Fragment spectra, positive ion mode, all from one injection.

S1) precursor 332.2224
60.045 151
81.070 44 C6H9+
95.086 61 C7H11+
109.101 50 C8H13+
149.096 51 C10H13O+
157.101 50 C12H13+
175.112 75 C12H15O+
195.118 149
203.107 57 C13H15O2+
209.133 40
213.128 52 C15H17O+
251.180 435 C19H23+ (loss of CH7NO3)
252.183 88
269.190 999 C19H25O+ (loss of CH5NO2)
270.194 222
279.175 42 C20H23O+ (loss of 2 H2O + NH3)
297.185 139 C20H25O2+ (loss of H2O + NH3)
298.189 41
299.165 61
315.196 514 C20H27O3+ (loss of NH3)
316.199 130
-> Ion C20H30NO3+, likely [M+NH4]+ of C20H26O3; structure open. Observed at 3.9 min.

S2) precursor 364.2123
81.070 47 C6H9+
95.086 58 C7H11+
109.102 44 C8H13+
126.022 47
227.107 78
237.164 269 C18H21+
238.167 49
283.170 999 C19H23O2+ (loss of CH7NO3)
284.173 229
285.187 60
329.175 299 C20H25O4+ (loss of H2O + NH3)
330.179 97
-> Ion C20H30NO5+, likely [M+NH4]+ of C20H26O5; structure open. Likely class: Prenol lipids. Observed at 4.0 min.
Candidates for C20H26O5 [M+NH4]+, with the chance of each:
CC(C(=O)O)c1ccc2c(c1)C(O)CC1C(C)(C(=O)O)CCCC21C (in silico) 0.08
CC(CO)c1ccc2c(c1)C(=O)CC1C(C)(C(=O)O)CCC(O)C21C 0.05
none of these 0.87

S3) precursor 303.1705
124.076 140 C7H10NO+
148.076 82 C9H10NO+
166.087 159 C9H12NO2+
180.102 458 C10H14NO2+
181.106 47
230.142 55
243.149 961 C15H19N2O+ (loss of C2H4O2)
244.153 180
285.160 48 C17H21N2O2+ (loss of H2O)
303.171 999 precursor
-> Composition C17H23N2O3+; not identified further. Likely class: Tetrapyrroles and derivatives. May be an in-source fragment. Observed at 3.9 min.

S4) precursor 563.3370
60.081 416 C3H10N+
67.055 117 C5H7+
69.070 63 C5H9+
79.054 85 C6H7+
81.070 203 C6H9+
83.086 108 C6H11+
85.029 999 C4H5O2+
93.070 150 C7H9+
95.086 151 C7H11+
107.086 143 C8H11+
108.012 52 C2H6NO2S+
109.101 85 C8H13+
119.086 68 C9H11+
121.102 334 C9H13+
126.022 957 C2H8NO3S+
133.102 93 C10H13+
135.117 254 C10H15+
144.102 306 C7H14NO2+
145.101 56 C11H13+
147.117 78 C11H15+
148.004 52
149.133 81 C11H17+
159.117 80 C12H15+
162.113 104 C7H16NO3+
241.195 64 C18H25+
277.217 216 C18H29O2+
278.220 57
361.238 50
379.247 50 C22H35O5+
402.231 68 C20H36NO5S+
413.306 211
431.316 103
437.338 98 C25H45N2O4+
438.321 461 C25H44NO5+
439.325 154
563.337 697 precursor
-> Ion C27H51N2O8S+, likely [M+H]+ of C27H50N2O8S; structure open. Observed at 3.9 min.
Candidates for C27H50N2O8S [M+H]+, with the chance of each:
C[N+](C)(C)CC(CC(=O)[O-])OC(=O)CCCCCCCC=CCCCCCCCC(=O)NCCS(=O)(=O)O (in silico) 0.19
none of these 0.81

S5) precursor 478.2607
81.070 132 C6H9+
85.065 122 C5H9O+
93.070 123 C7H9+
95.086 136 C7H11+
97.065 93
105.070 100 C8H9+
107.086 105 C8H11+
119.086 101 C9H11+
121.102 128 C9H13+
126.022 999 C2H8NO3S+
133.102 114 C10H13+
145.102 113 C11H13+
147.117 140 C11H15+
149.097 96
157.101 148 C12H13+
159.117 192 C12H15+
161.096 121 C11H13O+
161.133 93 C12H17+
171.117 95 C13H15+
173.133 117 C13H17+
175.112 111 C12H15O+
175.149 98 C13H19+
177.128 124 C12H17O+
199.149 136 C15H19+
208.064 181 C7H14NO4S+
211.149 115 C16H19+
217.159 193
317.227 80 C24H29+
335.237 370 C24H31O+
336.241 111
342.174 86
353.248 471 C24H33O2+
354.251 127
355.264 101 C24H35O2+
460.252 118 C26H38NO4S+ (loss of H2O)
478.263 237 precursor
-> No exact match. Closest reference: taurohyocholic acid, CC(CCC(=O)NCCS(=O)(=O)O)C1CCC2C3C(O)C(O)C4CC(O)CCC4(C)C3CCC12C ([M+H-2H2O]+ 480.2778), shifted by -2.0157 (-H2). (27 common, 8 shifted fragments) That gives C26H40NO5S+. The formula is firmer than the structure. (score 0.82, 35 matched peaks). Observed at 4.0 min.

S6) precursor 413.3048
67.055 87 C5H7+
81.070 306 C6H9+
93.070 168 C7H9+
95.086 290 C7H11+
97.101 170 C7H13+
105.070 107 C8H9+
107.086 190 C8H11+
109.101 224 C8H13+
119.086 179 C9H11+
121.102 189 C9H13+
123.117 120 C9H15+
131.086 92 C10H11+
133.102 213 C10H13+
135.117 115 C10H15+
145.102 200 C11H13+
147.117 206 C11H15+
149.133 84 C11H17+
157.102 112 C12H13+
159.117 319 C12H15+
161.133 179 C12H17+
171.117 100 C13H15+
173.133 126 C13H17+
175.149 81 C13H19+
185.133 114 C14H17+
187.149 117 C14H19+
199.149 141 C15H19+
201.165 98 C15H21+
213.164 97 C16H21+
253.195 122 C19H25+
269.190 100 C19H25O+
271.205 80 C19H27O+
355.264 164 C24H35O2+ (loss of C3H6O)
373.199 376
395.295 530 C27H39O2+ (loss of H2O)
396.299 188
413.306 999 precursor
-> Composition C27H41O3+; not identified further. Likely class: Steroids and steroid derivatives. Observed at 4.2 min.

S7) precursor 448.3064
81.070 155 C6H9+
93.070 109 C7H9+
95.086 183 C7H11+
97.065 444 C6H9O+
105.070 106 C8H9+
107.086 160 C8H11+
109.101 123 C8H13+
119.086 154 C9H11+
121.102 145 C9H13+
133.102 194 C10H13+
135.117 159 C10H15+
145.102 194 C11H13+
147.117 219 C11H15+
157.101 150 C12H13+
159.117 310 C12H15+
161.133 118 C12H17+
163.112 167 C11H15O+
171.117 123 C13H15+
173.133 108 C13H17+
175.112 139 C12H15O+
177.128 325 C12H17O+
185.133 102 C14H17+
189.128 162 C13H17O+
195.139 121 C12H19O2+
211.149 128 C16H19+
229.159 165 C16H21O+
243.175 102 C17H23O+
335.237 617 C24H31O+
336.241 192
353.248 999 C24H33O2+ (loss of C2H9NO3)
354.251 290
371.258 605 C24H35O3+ (loss of C2H7NO2)
372.262 165
389.269 350 C24H37O4+ (loss of C2H5NO)
390.272 104
413.305 139
-> Ion C26H42NO5+, likely [M+NH4]+ of C26H38O5; structure open. Likely class: Steroids and steroid derivatives. Observed at 4.1 min.

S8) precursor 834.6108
213.164 46 C16H21+
245.154 43 C16H21O2+
319.243 42 C24H31+
337.253 67 C24H33O+
355.264 999 C24H35O2+
356.267 268
373.274 677 C24H37O3+
374.278 158
426.322 103 C24H44NO5+
-> Composition C48H84NO10+; not identified further. Observed at 4.3 min.

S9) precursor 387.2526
81.070 130 C6H9+
93.070 120 C7H9+
95.086 140 C7H11+
105.070 72 C8H9+
107.086 82 C8H11+
109.065 76 C7H9O+
109.102 69 C8H13+
119.086 89 C9H11+
121.102 77 C9H13+
123.081 71 C8H11O+
133.102 88 C10H13+
145.102 110 C11H13+
147.117 60 C11H15+
157.101 127 C12H13+
159.117 109 C12H15+
169.102 66 C13H13+
171.117 78 C13H15+
185.133 79 C14H17+
197.133 94 C15H17+
199.149 67 C15H19+
209.133 125 C16H17+
211.149 79 C16H19+
223.148 94 C17H19+
227.143 95 C16H19O+
245.154 96 C16H21O2+
315.211 73 C24H27+ (loss of H8O4)
323.237 70 C23H31O+ (loss of CH2O2 + H2O)
333.222 180 C24H29O+ (loss of 3 H2O)
351.232 326 C24H31O2+ (loss of 2 H2O)
352.235 72
353.248 242
369.243 289 C24H33O3+ (loss of H2O)
370.246 96
371.183 107
371.259 132
387.253 999 precursor
-> Composition C24H35O4+; not identified further. Likely class: Steroids and steroid derivatives. Observed at 3.8 min.

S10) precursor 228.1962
55.055 190 C4H7+
67.055 309 C5H7+
69.070 227 C5H9+
71.049 59 C4H7O+
81.070 430 C6H9+
83.086 418 C6H11+
85.065 66 C5H9O+
86.097 44 C5H12N+
91.054 75 C7H7+
93.070 112 C7H9+
95.086 999 C7H11+
96.089 80
97.065 85 C6H9O+
97.101 283 C7H13+
105.070 50 C8H9+
107.086 69 C8H11+
109.102 601 C8H13+
111.081 117 C7H11O+
111.117 49 C8H15+
119.086 163 C9H11+
121.102 65 C9H13+
123.081 44 C8H11O+
123.117 88 C9H15+
133.102 215 C10H13+ (loss of C3H13NO2)
135.117 73 C10H15+ (loss of C3H11NO2)
137.097 93
147.117 143 C11H15+ (loss of C2H11NO2)
149.133 55 C11H17+ (loss of C2H9NO2)
151.148 111 C11H19+ (loss of C2H7NO2)
163.941 50
163.965 69
175.149 587 C13H19+ (loss of 2 H2O + NH3)
176.152 80
193.160 244 C13H21O+ (loss of H2O + NH3)
211.170 67 C13H23O2+ (loss of NH3)
228.196 90 precursor
-> Composition C13H26NO2+; not identified further. Likely class: Fatty Acyls. Observed at 4.0 min.

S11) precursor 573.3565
81.070 110 C6H9+
95.086 251 C7H11+
105.070 97 C8H9+
107.086 152 C8H11+
109.102 169 C8H13+
119.086 111 C9H11+
121.101 96 C9H13+
126.022 333 C2H8NO3S+
135.117 155 C10H15+
145.102 220 C11H13+
147.117 157 C11H15+
157.101 166 C12H13+
159.117 328 C12H15+
161.133 125 C12H17+
171.117 114 C13H15+
173.133 161 C13H17+
185.133 129 C14H17+
197.134 101 C15H17+
199.149 125 C15H19+
213.164 111 C16H21+
239.180 117 C18H23+
251.180 186
253.195 225 C19H25+
267.211 698 C20H27+
268.214 172
279.211 178
321.258 111 C16H37N2O2S+
349.289 235
359.274 102
377.284 502
378.288 133
395.295 124
502.299 999 C29H44NO4S+ (loss of H9NO3)
503.302 383
520.311 600 C29H46NO5S+ (loss of 2 H2O + NH3)
521.314 243
-> Ion C29H53N2O7S+, likely [M+NH4]+ of C29H49NO7S; structure open. Likely class: Steroids and steroid derivatives. Observed at 3.9 min.

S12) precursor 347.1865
67.055 95 C5H7+
81.070 97 C6H9+
83.086 52 C6H11+
93.070 82 C7H9+
95.086 101 C7H11+
97.101 69 C7H13+
107.086 173 C8H11+
109.102 168 C8H13+
119.086 56 C9H11+
121.102 73 C9H13+
125.096 49 C8H13O+
133.065 98 C9H9O+
133.102 59 C10H13+
135.081 70 C9H11O+
147.081 56 C10H11O+
155.107 103 C9H15O2+
159.117 64 C12H15+
171.117 74 C13H15+
173.118 377 C9H17O3+
189.113 60 C9H17O4+
227.179 62 C17H23+
237.164 267 C18H21+
238.167 82
239.180 59 C18H23+
255.175 461 C18H23O+ (loss of C2H4O4)
256.178 105
257.190 280 C18H25O+ (loss of C2H2O4)
277.217 94
283.170 174 C19H23O2+ (loss of CH2O2 + H2O)
284.173 47
285.186 69 C19H25O2+ (loss of CH2O3)
301.180 999 C19H25O3+ (loss of CH2O2)
302.184 225
329.175 131 C20H25O4+ (loss of H2O)
331.191 68
347.185 132 precursor
-> Ion C20H27O5+, likely [M+H]+ of C20H26O5; structure open. Observed at 3.8 min.

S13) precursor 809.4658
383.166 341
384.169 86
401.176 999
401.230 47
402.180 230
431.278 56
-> Unknown. Observed at 4.2 min.

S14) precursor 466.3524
81.070 100 C6H9+
93.070 50 C7H9+
95.086 111 C7H11+
97.101 49 C7H13+
104.107 46
105.070 47 C8H9+
107.086 80 C8H11+
109.101 71 C8H13+
119.086 55 C9H11+
121.101 69 C9H13+
126.022 140
133.102 75 C10H13+
135.117 72 C10H15+
145.102 89 C11H13+
147.117 72 C11H15+
149.133 46 C11H17+
157.101 51 C12H13+
159.117 105 C12H15+
161.133 60 C12H17+
173.133 51 C13H17+
184.074 48
185.134 52 C14H17+
253.195 53 C19H25+
269.190 71
353.248 72 C24H33O2+
355.264 87 C24H35O2+
371.258 70 C24H35O3+ (loss of C3H13NO2)
395.295 357 C27H39O2+ (loss of H9NO3)
396.298 112
413.306 999 C27H41O3+ (loss of 2 H2O + NH3)
414.309 355
415.314 49
427.246 76
445.226 76
463.237 64
466.353 66 precursor
-> Ion C27H48NO5+, likely [M+NH4]+ of C27H44O5; structure open. Likely class: Steroids and steroid derivatives. Observed at 4.2 min.
Candidates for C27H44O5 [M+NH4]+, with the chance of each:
CC(CCC(O)C(C)C(=O)O)C1CCC2C3C(O)C=C4CC(O)CCC4(C)C3CCC12C 0.12
7beta,12alpha-Dihydroxy-3-oxo-5beta-cholestan-26-oic acid, CC(CCCC(C)C1CCC2C3C(O)CC4CC(=O)CCC4(C)C3CC(O)C12C)C(=O)O 0.07
C=CCC1C(O)C2C(CC(O)C3(C)C(C(C)CCC(=O)O)CCC23)C2(C)CCC(O)CC12 0.04
none of these 0.77

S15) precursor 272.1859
109.102 80 C8H13+
139.076 70 C8H11O2+
149.133 66 C11H17+
151.148 56 C11H19+
167.143 44 C11H19O+
195.139 999 C12H19O2+ (loss of C2H7NO2)
196.142 144
255.159 553 C14H23O4+ (loss of NH3)
256.163 98
-> Composition C14H26NO4+; not identified further. Observed at 4.1 min.

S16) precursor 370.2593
81.070 181 C6H9+
93.070 171 C7H9+
95.086 191 C7H11+
105.070 110 C8H9+
107.086 188 C8H11+
109.101 136 C8H13+
121.102 175 C9H13+
123.117 473 C9H15+
131.086 106 C10H11+
133.102 199 C10H13+
145.102 207 C11H13+
147.117 163 C11H15+
155.086 151 C12H11+
157.101 197 C12H13+
159.117 221 C12H15+
171.117 99 C13H15+
173.133 115 C13H17+
185.133 101 C14H17+
197.133 196 C15H17+
201.165 350 C15H21+
209.118 139 C12H17O3+
211.149 487
228.048 246
243.211 102 C18H27+
247.170 228
253.195 535 C19H25+
257.154 97 C17H21O2+
261.149 99
271.206 657 C19H27O+ (loss of CH9NO4)
272.209 174
289.216 261 C19H29O2+ (loss of CH7NO3)
299.201 312 C20H27O2+ (loss of H9NO3)
317.211 999 C20H29O3+ (loss of 2 H2O + NH3)
318.215 278
335.222 168 C20H31O4+ (loss of H2O + NH3)
353.248 532
-> Ion C20H36NO5+, likely [M+NH4]+ of C20H32O5; structure open. Observed at 3.9 min.

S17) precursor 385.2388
69.070 55 C5H9+
81.070 143 C6H9+
93.070 97 C7H9+
95.086 155 C7H11+
105.070 65 C8H9+
107.086 126 C8H11+
109.102 103 C8H13+
113.096 76 C7H13O+
119.086 73 C9H11+
121.102 80 C9H13+
123.081 52 C8H11O+
131.086 49 C10H11+
133.102 50 C10H13+
135.117 73 C10H15+
145.102 91 C11H13+
147.117 66 C11H15+
155.086 60 C12H11+
157.101 57 C12H13+
159.117 69 C12H15+
167.107 49 C10H15O2+
169.101 71 C13H13+
171.117 58 C13H15+
173.097 189 C12H13O+
184.134 85
195.118 52 C15H15+
197.134 51 C15H17+
207.117 72 C16H15+
216.115 112 C14H16O2+•
323.201 68 C22H27O2+ (loss of C2H6O2)
343.152 74
351.232 98
367.228 240 C24H31O3+ (loss of H2O)
367.300 113
368.229 54
369.243 221
385.238 999 precursor
-> Composition C24H33O4+; not identified further. Observed at 4.2 min.

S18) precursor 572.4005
59.050 839 C3H7O+
103.076 166 C5H11O2+
117.091 91 C6H13O2+
126.022 63
131.071 999 C6H11O3+
132.074 48
166.087 52 C9H12NO2+
189.113 54 C9H17O4+
445.227 58
463.237 206
502.299 81
-> Ion C27H58NO11+, likely [M+NH4]+ of C27H54O11; structure open. Observed at 4.2 min.
Candidates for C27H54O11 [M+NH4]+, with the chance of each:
CC(O)COC(C)COC(C)COC(C)COC(C)COC(C)COC(C)COC(C)COC(C)C(=O)O (in silico) 0.10
CC(O)COC(C)COC(C)COC(C)C(=O)OC(C)COC(C)COC(C)COC(C)COC(C)CO 0.08
CC(O)COC(C)COC(C)COC(C)COC(C)COC(C)COC(C)COC(C)COCCC(=O)O 0.07
none of these 0.75

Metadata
Organism or sample type: Mus musculus
Acquired on: Q-Exactive
Sample: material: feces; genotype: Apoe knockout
Project: ApoEKO IHC mousegut
